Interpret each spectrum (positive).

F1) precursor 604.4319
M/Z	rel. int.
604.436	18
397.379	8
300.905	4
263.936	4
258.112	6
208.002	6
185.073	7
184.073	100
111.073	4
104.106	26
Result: lysophosphatidylcholine; LPC 24:2; C32H62NO7P; [M+H]+. tR 8.5 min.

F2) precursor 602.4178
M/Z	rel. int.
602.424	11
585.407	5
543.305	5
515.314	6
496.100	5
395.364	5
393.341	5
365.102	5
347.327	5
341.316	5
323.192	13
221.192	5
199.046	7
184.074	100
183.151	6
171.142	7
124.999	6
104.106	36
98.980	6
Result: LPC 24:3, C32H60NO7P, [M+H]+; lysophosphatidylcholine by its class-specific fragments. tR 7.9 min.

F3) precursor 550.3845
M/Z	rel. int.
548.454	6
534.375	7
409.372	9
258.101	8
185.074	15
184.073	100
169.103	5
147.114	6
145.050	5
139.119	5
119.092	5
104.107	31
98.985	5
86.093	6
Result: Composition C28H57NO7P+; not identified further. Class: Glycerophospholipids. tR 8.4 min.

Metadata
Organism: Mus musculus
Mass spectrometer: maXis
Study design: Antibiotic-treated mice were gavaged with individual bile acids (glycocholic, taurocholic, tyrosocholic, or a phenylalanocholic/leucocholic/tyrosocholic mix) or vehicle. Tissues and blood from many body sites were profiled by LC-MS to map bile acid distribution.
Health: healthy
Background: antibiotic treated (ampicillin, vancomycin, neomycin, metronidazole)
Material: colon
Method: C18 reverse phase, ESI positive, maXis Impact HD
Extract: methanol-water (7:3)
Treatment: gavage of Taurocholic acid
Project: Antibiotic Mice All Tissue
Keywords: Antibiotics, Bile Acids, Mice tissue
MassIVE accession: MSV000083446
